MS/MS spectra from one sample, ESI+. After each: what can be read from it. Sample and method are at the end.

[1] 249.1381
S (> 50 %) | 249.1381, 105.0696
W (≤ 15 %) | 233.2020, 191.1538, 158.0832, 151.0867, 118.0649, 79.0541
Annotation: The ion is C17H17N2+. (p = 1.00). Observed at 7.4 min.
Peak assignments: m/z 249.1381 C17H17N2+ precursor; m/z 118.0649 C8H8N+; m/z 105.0696 C8H9+; m/z 79.0541 C6H7+

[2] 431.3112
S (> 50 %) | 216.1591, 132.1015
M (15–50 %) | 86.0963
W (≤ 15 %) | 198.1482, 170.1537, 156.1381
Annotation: The ion is C22H43N2O6+. Likely class: Carboxylic acids and derivatives. (p = 0.99). Observed at 7.4 min.
Peak assignments: m/z 216.1591 C11H22NO3+; m/z 198.1482 C11H20NO2+; m/z 170.1537 C10H20NO+; m/z 132.1015 C6H14NO2+; m/z 86.0963 C5H12N+

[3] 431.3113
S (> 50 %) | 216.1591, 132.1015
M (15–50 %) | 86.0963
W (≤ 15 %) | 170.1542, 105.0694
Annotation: The ion is C22H43N2O6+. (p = 0.99). Observed at 7.4 min.
Peak assignments: m/z 216.1591 C11H22NO3+; m/z 170.1542 C10H20NO+; m/z 132.1015 C6H14NO2+; m/z 105.0694 C8H9+; m/z 86.0963 C5H12N+

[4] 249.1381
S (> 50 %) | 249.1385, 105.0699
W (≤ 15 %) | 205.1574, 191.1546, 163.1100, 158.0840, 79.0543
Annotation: The ion is C17H17N2+. (p = 1.00). Observed at 7.4 min.
Peak assignments: m/z 249.1385 C17H17N2+ precursor; m/z 105.0699 C8H9+; m/z 79.0543 C6H7+

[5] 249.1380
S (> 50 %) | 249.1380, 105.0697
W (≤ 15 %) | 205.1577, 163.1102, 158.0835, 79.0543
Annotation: The ion is C17H17N2+. (p = 0.96). Observed at 7.5 min.
Peak assignments: m/z 249.1380 C17H17N2+ precursor; m/z 105.0697 C8H9+; m/z 79.0543 C6H7+

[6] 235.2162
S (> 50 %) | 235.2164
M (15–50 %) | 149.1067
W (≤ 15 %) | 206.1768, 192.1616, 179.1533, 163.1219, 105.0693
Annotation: Ion C15H27N2+, likely [M+H]+ of C15H26N2; structure open. (p = 0.99). Observed at 7.5 min.
Peak assignments: m/z 235.2164 C15H27N2+ precursor; m/z 206.1768 C13H22N2+•; m/z 192.1616 C12H20N2+•; m/z 179.1533 C11H19N2+; m/z 163.1219 C10H15N2+; m/z 149.1067 C9H13N2+; m/z 105.0693 C8H9+

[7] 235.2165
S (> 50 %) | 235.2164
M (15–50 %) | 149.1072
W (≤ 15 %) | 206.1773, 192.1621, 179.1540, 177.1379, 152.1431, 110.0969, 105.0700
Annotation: Ion C15H27N2+, likely [M+H]+ of C15H26N2; structure open. (p = 0.97). Observed at 7.5 min.
Peak assignments: m/z 235.2164 C15H27N2+ precursor; m/z 206.1773 C13H22N2+•; m/z 192.1621 C12H20N2+•; m/z 179.1540 C11H19N2+; m/z 177.1379 C11H17N2+; m/z 152.1431 C10H18N+; m/z 149.1072 C9H13N2+; m/z 110.0969 C7H12N+; m/z 105.0700 C8H9+

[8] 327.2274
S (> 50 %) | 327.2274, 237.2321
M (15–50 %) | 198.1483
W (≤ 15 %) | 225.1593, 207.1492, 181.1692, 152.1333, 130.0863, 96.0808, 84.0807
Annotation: Precursor ion composition C17H31N2O4+; no structure assigned. Observed at 7.5 min.
Peak assignments: m/z 327.2274 C17H31N2O4+ precursor; m/z 237.2321 C15H29N2+; m/z 198.1483 C11H20NO2+; m/z 96.0808 C6H10N+

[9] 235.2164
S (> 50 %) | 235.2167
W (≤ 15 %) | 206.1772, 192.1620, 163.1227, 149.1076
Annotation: Ion C15H27N2+, likely [M+H]+ of C15H26N2; structure open. Likely class: Organonitrogen compounds. (p = 0.95). Observed at 7.5 min.
Peak assignments: m/z 235.2167 C15H27N2+ precursor; m/z 206.1772 C13H22N2+•; m/z 192.1620 C12H20N2+•; m/z 163.1227 C10H15N2+; m/z 149.1076 C9H13N2+
Chance of each structure for C15H26N2 [M+H]+: 1-N,4-N,4-N-tripropylbenzene-1,4-diamine, CCCNc1ccc(N(CCC)CCC)cc1, p=0.22; not listed, p=0.78

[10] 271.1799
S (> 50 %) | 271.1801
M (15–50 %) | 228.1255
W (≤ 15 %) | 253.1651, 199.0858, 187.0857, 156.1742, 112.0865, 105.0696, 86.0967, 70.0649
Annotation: The ion is C17H23N2O+. (p = 0.91). Observed at 7.7 min.
Peak assignments: m/z 271.1801 C17H23N2O+ precursor; m/z 228.1255 C14H16N2O+•; m/z 199.0858 C12H11N2O+; m/z 187.0857 C11H11N2O+; m/z 105.0696 C8H9+; m/z 86.0967 C5H12N+; m/z 70.0649 C4H8N+

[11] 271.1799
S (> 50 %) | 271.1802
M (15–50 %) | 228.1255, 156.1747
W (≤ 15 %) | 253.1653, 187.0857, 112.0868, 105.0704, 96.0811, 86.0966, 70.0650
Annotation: The ion is C17H23N2O+. (p = 0.91). Observed at 7.7 min.
Peak assignments: m/z 271.1802 C17H23N2O+ precursor; m/z 228.1255 C14H16N2O+•; m/z 187.0857 C11H11N2O+; m/z 105.0704 C8H9+; m/z 96.0811 C6H10N+; m/z 86.0966 C5H12N+; m/z 70.0650 C4H8N+

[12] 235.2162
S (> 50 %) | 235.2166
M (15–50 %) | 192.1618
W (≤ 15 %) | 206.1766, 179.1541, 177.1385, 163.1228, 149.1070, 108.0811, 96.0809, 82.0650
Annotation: Ion C15H27N2+, likely [M+H]+ of C15H26N2; structure open. (p = 0.97). Observed at 7.7 min.
Peak assignments: m/z 235.2166 C15H27N2+ precursor; m/z 206.1766 C13H22N2+•; m/z 192.1618 C12H20N2+•; m/z 179.1541 C11H19N2+; m/z 177.1385 C11H17N2+; m/z 163.1228 C10H15N2+; m/z 149.1070 C9H13N2+; m/z 108.0811 C7H10N+; m/z 96.0809 C6H10N+; m/z 82.0650 C5H8N+

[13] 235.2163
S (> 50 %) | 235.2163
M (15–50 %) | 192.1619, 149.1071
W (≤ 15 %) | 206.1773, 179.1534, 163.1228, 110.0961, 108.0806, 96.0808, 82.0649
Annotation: Ion C15H27N2+, likely [M+H]+ of C15H26N2; structure open. (p = 0.97). Observed at 7.8 min.
Peak assignments: m/z 235.2163 C15H27N2+ precursor; m/z 206.1773 C13H22N2+•; m/z 192.1619 C12H20N2+•; m/z 179.1534 C11H19N2+; m/z 163.1228 C10H15N2+; m/z 149.1071 C9H13N2+; m/z 110.0961 C7H12N+; m/z 108.0806 C7H10N+; m/z 96.0808 C6H10N+; m/z 82.0649 C5H8N+

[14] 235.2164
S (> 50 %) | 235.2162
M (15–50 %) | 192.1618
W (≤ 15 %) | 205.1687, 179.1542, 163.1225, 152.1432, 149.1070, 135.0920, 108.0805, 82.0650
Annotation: Ion C15H27N2+, likely [M+H]+ of C15H26N2; structure open. (p = 0.97). Observed at 7.8 min.
Peak assignments: m/z 235.2162 C15H27N2+ precursor; m/z 205.1687 C13H21N2+; m/z 192.1618 C12H20N2+•; m/z 179.1542 C11H19N2+; m/z 163.1225 C10H15N2+; m/z 152.1432 C10H18N+; m/z 149.1070 C9H13N2+; m/z 135.0920 C8H11N2+; m/z 108.0805 C7H10N+; m/z 82.0650 C5H8N+

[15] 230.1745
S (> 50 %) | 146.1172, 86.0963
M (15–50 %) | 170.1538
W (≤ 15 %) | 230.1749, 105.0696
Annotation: Ion C12H24NO3+, likely [M+H]+ of C12H23NO3; structure open. (p = 0.99). Observed at 8.0 min.
Peak assignments: m/z 230.1749 C12H24NO3+ precursor; m/z 170.1538 C10H20NO+; m/z 146.1172 C7H16NO2+; m/z 105.0696 C8H9+; m/z 86.0963 C5H12N+
Chance of each structure for C12H23NO3 [M+H]+: methyl 4-methyl-2-(pentanoylamino)pentanoate, CCCCC(=O)NC(CC(C)C)C(=O)OC, p=0.10; not listed, p=0.90

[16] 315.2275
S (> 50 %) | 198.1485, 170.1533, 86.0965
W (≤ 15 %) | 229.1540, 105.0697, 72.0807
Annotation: Ion C16H31N2O4+, likely [M+H]+ of C16H30N2O4; structure open. (p = 0.99). Observed at 8.0 min.
Peak assignments: m/z 229.1540 C11H21N2O3+; m/z 198.1485 C11H20NO2+; m/z 170.1533 C10H20NO+; m/z 105.0697 C8H9+; m/z 86.0965 C5H12N+; m/z 72.0807 C4H10N+

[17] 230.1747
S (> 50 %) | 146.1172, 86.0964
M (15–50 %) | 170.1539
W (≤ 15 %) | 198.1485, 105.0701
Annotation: Ion C12H24NO3+, likely [M+H]+ of C12H23NO3; structure open. Likely class: Carboxylic acids and derivatives. (p = 0.99). Observed at 8.1 min.
Peak assignments: m/z 198.1485 C11H20NO2+; m/z 170.1539 C10H20NO+; m/z 146.1172 C7H16NO2+; m/z 105.0701 C8H9+; m/z 86.0964 C5H12N+
Chance of each structure for C12H23NO3 [M+H]+: methyl 4-methyl-2-(pentanoylamino)pentanoate, CCCCC(=O)NC(CC(C)C)C(=O)OC, p=0.10; not listed, p=0.90

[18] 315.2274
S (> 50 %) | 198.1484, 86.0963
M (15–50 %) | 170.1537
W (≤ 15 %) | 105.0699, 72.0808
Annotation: Ion C16H31N2O4+, likely [M+H]+ of C16H30N2O4; structure open. (p = 1.00). Observed at 8.1 min.
Peak assignments: m/z 198.1484 C11H20NO2+; m/z 170.1537 C10H20NO+; m/z 105.0699 C8H9+; m/z 86.0963 C5H12N+; m/z 72.0808 C4H10N+

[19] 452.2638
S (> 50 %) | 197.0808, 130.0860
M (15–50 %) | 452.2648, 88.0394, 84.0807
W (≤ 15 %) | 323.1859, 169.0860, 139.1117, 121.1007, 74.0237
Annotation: The ion is best explained as C24H38NO7+. Observed at 8.1 min.
Peak assignments: m/z 452.2648 C24H38NO7+ precursor; m/z 197.0808 C10H13O4+; m/z 169.0860 C9H13O3+; m/z 139.1117 C9H15O+; m/z 121.1007 C9H13+

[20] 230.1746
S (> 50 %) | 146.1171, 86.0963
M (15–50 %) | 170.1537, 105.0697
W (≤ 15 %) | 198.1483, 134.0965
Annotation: Ion C12H24NO3+, likely [M+H]+ of C12H23NO3; structure open. (p = 0.97). Observed at 8.2 min.
Peak assignments: m/z 198.1483 C11H20NO2+; m/z 170.1537 C10H20NO+; m/z 146.1171 C7H16NO2+; m/z 105.0697 C8H9+; m/z 86.0963 C5H12N+
Chance of each structure for C12H23NO3 [M+H]+: methyl 4-methyl-2-(pentanoylamino)pentanoate, CCCCC(=O)NC(CC(C)C)C(=O)OC, p=0.10; not listed, p=0.90

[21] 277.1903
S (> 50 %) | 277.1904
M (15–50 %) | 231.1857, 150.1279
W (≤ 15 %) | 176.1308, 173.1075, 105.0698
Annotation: The ion is C16H25N2O2+. (p = 0.98). Observed at 8.3 min.
Peak assignments: m/z 277.1904 C16H25N2O2+ precursor; m/z 231.1857 C15H23N2+; m/z 176.1308 C11H16N2+•; m/z 173.1075 C11H13N2+; m/z 150.1279 C10H16N+; m/z 105.0698 C8H9+

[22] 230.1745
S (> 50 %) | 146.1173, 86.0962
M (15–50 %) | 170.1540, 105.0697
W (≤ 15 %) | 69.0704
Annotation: Ion C12H24NO3+, likely [M+H]+ of C12H23NO3; structure open. (p = 0.97). Observed at 8.3 min.
Peak assignments: m/z 170.1540 C10H20NO+; m/z 146.1173 C7H16NO2+; m/z 105.0697 C8H9+; m/z 86.0962 C5H12N+

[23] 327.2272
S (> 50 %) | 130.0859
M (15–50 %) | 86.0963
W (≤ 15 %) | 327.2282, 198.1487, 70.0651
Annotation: Ion C17H31N2O4+, likely [M+H]+ of C17H30N2O4; structure open. (p = 0.99). Observed at 8.3 min.
Peak assignments: m/z 327.2282 C17H31N2O4+ precursor; m/z 198.1487 C11H20NO2+; m/z 130.0859 C6H12NO2+; m/z 86.0963 C5H12N+; m/z 70.0651 C4H8N+

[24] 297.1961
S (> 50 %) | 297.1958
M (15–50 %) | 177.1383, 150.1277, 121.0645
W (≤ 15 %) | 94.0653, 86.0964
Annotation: The ion is C19H25N2O+. (p = 0.98). Observed at 8.3 min.
Peak assignments: m/z 297.1958 C19H25N2O+ precursor; m/z 177.1383 C11H17N2+; m/z 150.1277 C10H16N+; m/z 121.0645 C8H9O+; m/z 94.0653 C6H8N+; m/z 86.0964 C5H12N+

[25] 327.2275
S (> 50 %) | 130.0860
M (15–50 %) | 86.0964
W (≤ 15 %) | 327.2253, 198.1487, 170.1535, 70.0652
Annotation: Ion C17H31N2O4+, likely [M+H]+ of C17H30N2O4; structure open. Likely class: Carboxylic acids and derivatives. (p = 0.99). Observed at 8.3 min.
Peak assignments: m/z 327.2253 C17H31N2O4+ precursor; m/z 198.1487 C11H20NO2+; m/z 170.1535 C10H20NO+; m/z 130.0860 C6H12NO2+; m/z 86.0964 C5H12N+; m/z 70.0652 C4H8N+

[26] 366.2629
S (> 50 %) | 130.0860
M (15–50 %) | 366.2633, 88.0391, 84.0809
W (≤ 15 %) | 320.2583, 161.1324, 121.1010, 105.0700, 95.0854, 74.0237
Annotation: Ion C21H36NO4+, likely [M+H]+ of C21H35NO4; structure open. (p = 0.85). Observed at 8.4 min.
Peak assignments: m/z 366.2633 C21H36NO4+ precursor; m/z 320.2583 C20H34NO2+; m/z 161.1324 C12H17+; m/z 130.0860 C6H12NO2+; m/z 121.1010 C9H13+; m/z 105.0700 C8H9+; m/z 95.0854 C7H11+; m/z 88.0391 C3H6NO2+; m/z 84.0809 C5H10N+; m/z 74.0237 C2H4NO2+

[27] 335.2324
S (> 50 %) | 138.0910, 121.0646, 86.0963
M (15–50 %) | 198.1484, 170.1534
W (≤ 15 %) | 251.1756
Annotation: Ion C19H31N2O3+, likely [M+H]+ of C19H30N2O3; structure open. (p = 0.96). Observed at 8.5 min.
Peak assignments: m/z 198.1484 C11H20NO2+; m/z 170.1534 C10H20NO+; m/z 138.0910 C8H12NO+; m/z 121.0646 C8H9O+; m/z 86.0963 C5H12N+

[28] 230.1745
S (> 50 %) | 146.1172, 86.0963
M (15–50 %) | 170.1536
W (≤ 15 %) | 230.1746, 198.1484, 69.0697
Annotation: Ion C12H24NO3+, likely [M+H]+ of C12H23NO3; structure open. (p = 0.99). Observed at 8.5 min.
Peak assignments: m/z 230.1746 C12H24NO3+ precursor; m/z 198.1484 C11H20NO2+; m/z 170.1536 C10H20NO+; m/z 146.1172 C7H16NO2+; m/z 86.0963 C5H12N+
Chance of each structure for C12H23NO3 [M+H]+: methyl 4-methyl-2-(pentanoylamino)pentanoate, CCCCC(=O)NC(CC(C)C)C(=O)OC, p=0.10; not listed, p=0.90

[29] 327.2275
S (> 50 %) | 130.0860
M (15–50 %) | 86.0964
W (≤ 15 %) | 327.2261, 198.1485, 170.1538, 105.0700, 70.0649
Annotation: Ion C17H31N2O4+, likely [M+H]+ of C17H30N2O4; structure open. (p = 0.99). Observed at 8.5 min.
Peak assignments: m/z 327.2261 C17H31N2O4+ precursor; m/z 198.1485 C11H20NO2+; m/z 170.1538 C10H20NO+; m/z 130.0860 C6H12NO2+; m/z 86.0964 C5H12N+; m/z 70.0649 C4H8N+

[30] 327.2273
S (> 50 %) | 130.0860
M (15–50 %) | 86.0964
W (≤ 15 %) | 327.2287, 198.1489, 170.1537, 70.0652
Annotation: The ion is C17H31N2O4+. (p = 1.00). Observed at 8.6 min.
Peak assignments: m/z 327.2287 C17H31N2O4+ precursor; m/z 198.1489 C11H20NO2+; m/z 170.1537 C10H20NO+; m/z 130.0860 C6H12NO2+; m/z 86.0964 C5H12N+; m/z 70.0652 C4H8N+

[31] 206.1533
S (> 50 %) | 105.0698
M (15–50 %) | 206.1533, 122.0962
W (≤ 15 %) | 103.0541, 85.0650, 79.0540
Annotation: Ion C13H20NO+, likely [M+H]+ of C13H19NO; structure open. Likely class: Fatty Acyls. (p = 0.98). Observed at 8.6 min.
Peak assignments: m/z 206.1533 C13H20NO+ precursor; m/z 122.0962 C8H12N+; m/z 105.0698 C8H9+; m/z 103.0541 C8H7+; m/z 79.0540 C6H7+
Chance of each structure for C13H19NO [M+H]+: N-(2-phenylethyl)pentanamide, CCCCC(=O)NCCc1ccccc1, p=0.19; 3-methyl-n-(2-phenylethyl)butanamide, CC(C)CC(=O)NCCc1ccccc1, p=0.19; 2-Methylbutyric acid 2-phenylethylamide, CCC(C)C(=O)NCCc1ccccc1, p=0.03; not listed, p=0.59

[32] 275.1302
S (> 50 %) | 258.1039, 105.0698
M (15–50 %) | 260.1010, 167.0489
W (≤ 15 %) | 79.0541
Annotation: Ion C16H20ClN2+, likely [M+H]+ of C16H19ClN2; structure open. Likely class: Benzene and substituted derivatives. (p = 0.97). Observed at 8.6 min.
Peak assignments: m/z 258.1039 C16H17ClN+; m/z 167.0489 C9H10ClN+•; m/z 105.0698 C8H9+; m/z 79.0541 C6H7+

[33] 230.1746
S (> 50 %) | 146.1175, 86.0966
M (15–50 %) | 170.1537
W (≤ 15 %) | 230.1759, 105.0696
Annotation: Ion C12H24NO3+, likely [M+H]+ of C12H23NO3; structure open. (p = 0.97). Observed at 8.8 min.
Peak assignments: m/z 230.1759 C12H24NO3+ precursor; m/z 170.1537 C10H20NO+; m/z 146.1175 C7H16NO2+; m/z 105.0696 C8H9+; m/z 86.0966 C5H12N+

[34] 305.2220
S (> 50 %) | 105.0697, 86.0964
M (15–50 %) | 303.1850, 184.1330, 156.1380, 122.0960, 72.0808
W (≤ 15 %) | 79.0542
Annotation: Ion C18H29N2O2+, likely [M+H]+ of C18H28N2O2; structure open. Likely class: Carboxylic acids and derivatives. (p = 0.99). Observed at 9.0 min.
Peak assignments: m/z 184.1330 C10H18NO2+; m/z 156.1380 C9H18NO+; m/z 122.0960 C8H12N+; m/z 105.0697 C8H9+; m/z 86.0964 C5H12N+; m/z 79.0542 C6H7+; m/z 72.0808 C4H10N+
Chance of each structure for C18H28N2O2 [M+H]+: 2-(butanoylamino)-4-methyl-N-(2-phenylethyl)pentanamide, CCCC(=O)NC(CC(C)C)C(=O)NCCc1ccccc1, p=0.13; CCCC(=O)NC(C(=O)NCCc1ccccc1)C(C)CC (in silico), p=0.04; not listed, p=0.83

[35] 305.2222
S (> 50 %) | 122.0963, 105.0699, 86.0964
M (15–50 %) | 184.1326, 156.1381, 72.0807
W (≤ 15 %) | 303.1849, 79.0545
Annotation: Ion C18H29N2O2+, likely [M+H]+ of C18H28N2O2; structure open. Likely class: Carboxylic acids and derivatives. (p = 0.99). Observed at 9.1 min.
Peak assignments: m/z 184.1326 C10H18NO2+; m/z 156.1381 C9H18NO+; m/z 122.0963 C8H12N+; m/z 105.0699 C8H9+; m/z 86.0964 C5H12N+; m/z 72.0807 C4H10N+
Chance of each structure for C18H28N2O2 [M+H]+: 2-(butanoylamino)-4-methyl-N-(2-phenylethyl)pentanamide, CCCC(=O)NC(CC(C)C)C(=O)NCCc1ccccc1, p=0.13; CCCC(=O)NC(C(=O)NCCc1ccccc1)C(C)CC (in silico), p=0.04; not listed, p=0.83

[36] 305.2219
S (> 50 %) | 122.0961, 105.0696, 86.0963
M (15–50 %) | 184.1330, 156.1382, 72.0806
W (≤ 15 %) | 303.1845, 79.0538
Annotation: Ion C18H29N2O2+, likely [M+H]+ of C18H28N2O2; structure open. (p = 0.99). Observed at 9.1 min.
Peak assignments: m/z 184.1330 C10H18NO2+; m/z 156.1382 C9H18NO+; m/z 122.0961 C8H12N+; m/z 105.0696 C8H9+; m/z 86.0963 C5H12N+; m/z 72.0806 C4H10N+
Chance of each structure for C18H28N2O2 [M+H]+: 2-(butanoylamino)-4-methyl-N-(2-phenylethyl)pentanamide, CCCC(=O)NC(CC(C)C)C(=O)NCCc1ccccc1, p=0.13; CCCC(=O)NC(C(=O)NCCc1ccccc1)C(C)CC (in silico), p=0.04; not listed, p=0.83

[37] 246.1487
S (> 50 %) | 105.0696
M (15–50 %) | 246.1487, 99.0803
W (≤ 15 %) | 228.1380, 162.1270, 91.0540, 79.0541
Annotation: Ion C15H20NO2+, likely [M+H]+ of C15H19NO2; structure open. (p = 0.97). Observed at 9.1 min.
Peak assignments: m/z 246.1487 C15H20NO2+ precursor; m/z 228.1380 C15H18NO+; m/z 105.0696 C8H9+; m/z 99.0803 C6H11O+; m/z 79.0541 C6H7+

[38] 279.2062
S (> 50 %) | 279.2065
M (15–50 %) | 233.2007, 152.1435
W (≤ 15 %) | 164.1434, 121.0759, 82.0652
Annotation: The ion is C16H27N2O2+. (p = 0.99). Observed at 9.1 min.
Peak assignments: m/z 279.2065 C16H27N2O2+ precursor; m/z 233.2007 C15H25N2+; m/z 164.1434 C11H18N+; m/z 152.1435 C10H18N+; m/z 121.0759 C7H9N2+; m/z 82.0652 C5H8N+
Chance of each structure for C16H26N2O2 [M+H]+: Sparteine-15-carboxylic acid, O=C(O)C1CCCC2C3CC(CN12)C1CCCCN1C3, p=0.20; O=C(O)C1CCCC2C3CCCN4CCCC(CN12)C34 (in silico), p=0.03; not listed, p=0.77

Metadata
Sample origin: Pseudoalteromonas
Instrument: impact II
Run details: medium: agar; extract: Wet; strain: DL2-2.2
Dataset: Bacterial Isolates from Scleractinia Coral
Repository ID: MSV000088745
